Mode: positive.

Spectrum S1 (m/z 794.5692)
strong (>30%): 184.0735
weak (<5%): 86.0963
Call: Likely formula C45H80NO8P ([M+H]+, ion C45H81NO8P+). Likely class: Glycerophospholipids. RT = 10.0 min Energy setting: 30.
Peak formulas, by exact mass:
184.0735 C5H15NO4P+

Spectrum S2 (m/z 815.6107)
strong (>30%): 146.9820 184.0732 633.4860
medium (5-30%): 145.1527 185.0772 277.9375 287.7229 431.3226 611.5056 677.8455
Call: No confident match or formula. RT = 10.1 min Energy setting: 30.

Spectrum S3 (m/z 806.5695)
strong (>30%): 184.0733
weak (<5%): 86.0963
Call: Lipid: PC 38:6 (C46H80NO8P, [M+H]+). RT = 10.1 min Energy setting: 30.
Peak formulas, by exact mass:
184.0733 C5H15NO4P+

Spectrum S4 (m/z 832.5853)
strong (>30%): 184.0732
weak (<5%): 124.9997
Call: Likely formula C48H82NO8P ([M+H]+, ion C48H83NO8P+). Likely class: Glycerophospholipids. RT = 10.1 min Energy setting: 30.
Peak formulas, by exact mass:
184.0732 C5H15NO4P+

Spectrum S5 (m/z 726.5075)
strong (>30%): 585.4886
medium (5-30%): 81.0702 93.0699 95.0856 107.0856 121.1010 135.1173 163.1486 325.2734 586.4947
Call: Level 3: PE 35:4 | C40H72NO8P | [M+H]+. Sum composition; the individual chains are not resolved. RT = 10.1 min Energy setting: 30.
Peak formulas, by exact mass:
81.0702 C6H9+
93.0699 C7H9+
95.0856 C7H11+
107.0856 C8H11+
121.1010 C9H13+
135.1173 C10H15+
163.1486 C12H19+
325.2734 C20H37O3+

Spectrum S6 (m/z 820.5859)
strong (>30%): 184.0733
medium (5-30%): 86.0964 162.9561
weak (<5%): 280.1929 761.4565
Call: Composition C47H83NO8P+; not identified further. Likely class: Glycerophospholipids. RT = 10.1 min Energy setting: 30.
Peak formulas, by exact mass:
86.0964 C5H12N+
184.0733 C5H15NO4P+

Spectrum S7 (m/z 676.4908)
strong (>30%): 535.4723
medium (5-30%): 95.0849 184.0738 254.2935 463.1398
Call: Composition C36H71NO8P+; not identified further. Likely class: Glycerophospholipids. RT = 10.1 min Energy setting: 30.
Peak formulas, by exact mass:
95.0849 C7H11+
184.0738 C5H15NO4P+
535.4723 C34H63O4+

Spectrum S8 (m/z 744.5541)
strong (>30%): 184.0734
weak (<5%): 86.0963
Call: Likely formula C41H78NO8P ([M+H]+, ion C41H79NO8P+). Likely class: Glycerophospholipids. RT = 10.1 min Energy setting: 30.
Peak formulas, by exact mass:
184.0734 C5H15NO4P+

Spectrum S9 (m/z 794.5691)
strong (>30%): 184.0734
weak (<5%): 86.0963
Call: Likely formula C45H80NO8P ([M+H]+, ion C45H81NO8P+). Likely class: Glycerophospholipids. RT = 10.1 min Energy setting: 30.
Peak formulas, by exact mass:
184.0734 C5H15NO4P+

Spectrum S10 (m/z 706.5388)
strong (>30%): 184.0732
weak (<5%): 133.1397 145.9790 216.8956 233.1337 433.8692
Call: phosphatidylcholine; PC 30:0; C38H76NO8P; [M+H]+. RT = 10.1 min Energy setting: 30.
Peak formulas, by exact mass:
184.0732 C5H15NO4P+

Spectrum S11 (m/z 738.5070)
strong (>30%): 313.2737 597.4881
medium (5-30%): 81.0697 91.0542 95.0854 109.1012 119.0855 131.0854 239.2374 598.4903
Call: [M+H]+ of PE 36:5, C41H72NO8P (rule-based lipid annotation). RT = 10.2 min Energy setting: 30.
Peak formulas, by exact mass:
81.0697 C6H9+
91.0542 C7H7+
95.0854 C7H11+
109.1012 C8H13+
119.0855 C9H11+
131.0854 C10H11+
239.2374 C16H31O+
313.2737 C19H37O3+
597.4881 C39H65O4+

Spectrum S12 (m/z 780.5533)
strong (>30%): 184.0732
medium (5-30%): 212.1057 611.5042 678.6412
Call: Likely formula C44H78NO8P ([M+H]+, ion C44H79NO8P+). RT = 10.2 min Energy setting: 30.
Peak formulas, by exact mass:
184.0732 C5H15NO4P+
212.1057 C14H14NO+

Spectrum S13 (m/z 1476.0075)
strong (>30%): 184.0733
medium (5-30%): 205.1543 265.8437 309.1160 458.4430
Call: [2M+H]+ of PE 36:5, C41H72NO8P. This ion alone may not settle the call. RT = 10.2 min Energy setting: 30.
Peak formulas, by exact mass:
184.0733 C5H15NO4P+
205.1543 C9H21N2O3+

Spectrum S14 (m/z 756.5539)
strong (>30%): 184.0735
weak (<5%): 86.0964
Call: [M+H]+ of PC 34:3, C42H78NO8P (rule-based lipid annotation). RT = 10.2 min Energy setting: 30.
Peak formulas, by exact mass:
184.0735 C5H15NO4P+

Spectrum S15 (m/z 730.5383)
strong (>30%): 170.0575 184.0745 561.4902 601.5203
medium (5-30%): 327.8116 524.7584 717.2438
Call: Likely formula C40H76NO8P ([M+H]+, ion C40H77NO8P+). Likely class: Glycerophospholipids. RT = 10.2 min Energy setting: 30.
Peak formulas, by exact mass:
170.0575 C4H13NO4P+
184.0745 C12H10NO+
561.4902 C39H63NO+•
Possible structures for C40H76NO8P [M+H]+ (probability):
PE-NMe2(18:2(9Z,12Z)/15:0), CCCCCC=CCC=CCCCCCCCC(=O)OCC(COP(=O)(O)OCCN(C)C)OC(=O)CCCCCCCCCCCCCC: 0.29
PE-NMe2(15:0/18:2(9Z,12Z)), CCCCCC=CCC=CCCCCCCCC(=O)OC(COC(=O)CCCCCCCCCCCCCC)COP(=O)(O)OCCN(C)C: 0.27
none of these: 0.44

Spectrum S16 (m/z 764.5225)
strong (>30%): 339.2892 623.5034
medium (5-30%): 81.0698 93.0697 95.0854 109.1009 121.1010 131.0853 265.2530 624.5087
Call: [M+H]+ of PE 38:6, C43H74NO8P (rule-based lipid annotation). RT = 10.2 min Energy setting: 30.
Peak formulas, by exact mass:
81.0698 C6H9+
93.0697 C7H9+
95.0854 C7H11+
109.1009 C8H13+
121.1010 C9H13+
131.0853 C10H11+
265.2530 C18H33O+
339.2892 C21H39O3+
623.5034 C41H67O4+

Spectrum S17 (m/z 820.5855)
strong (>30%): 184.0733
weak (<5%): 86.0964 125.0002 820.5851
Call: Composition C47H83NO8P+; not identified further. Likely class: Glycerophospholipids. RT = 10.2 min Energy setting: 30.
Peak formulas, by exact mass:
184.0733 C5H15NO4P+
820.5851 C47H83NO8P+ (precursor)

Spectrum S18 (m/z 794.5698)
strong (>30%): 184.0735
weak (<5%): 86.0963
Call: Likely formula C45H80NO8P ([M+H]+, ion C45H81NO8P+). Likely class: Glycerophospholipids. RT = 10.2 min Energy setting: 30.
Peak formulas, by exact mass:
184.0735 C5H15NO4P+

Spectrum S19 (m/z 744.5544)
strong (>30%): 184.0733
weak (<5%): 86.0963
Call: Likely formula C41H78NO8P ([M+H]+, ion C41H79NO8P+). Likely class: Glycerophospholipids. RT = 10.2 min Energy setting: 30.
Peak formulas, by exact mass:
184.0733 C5H15NO4P+

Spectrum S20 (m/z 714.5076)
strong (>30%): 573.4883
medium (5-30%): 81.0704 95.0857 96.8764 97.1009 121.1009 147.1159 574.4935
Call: Lipid: PE 34:3 (C39H72NO8P, [M+H]+). RT = 10.2 min Energy setting: 30.
Peak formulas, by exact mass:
81.0704 C6H9+
95.0857 C7H11+
97.1009 C7H13+
121.1009 C9H13+
147.1159 C11H15+
573.4883 C37H65O4+

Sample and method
Organism: Caenorhabditis elegans
Acquired on: Thermo Orbitrap ID-X Tribrid
This injection: method: positive mode lipidomics, C18; medium: NGM plates with OP50, 51 mM NaCl; time: day 1 adult; material: whole worms (day 1 adults); genotype: osm-8(dr170) ptr-23(dr180) double mutant; chromatography: Reversed phase; Thermo Accucore Vanquish C18+ UHPLC (100 x 2.1mm, 1.5um)
Title: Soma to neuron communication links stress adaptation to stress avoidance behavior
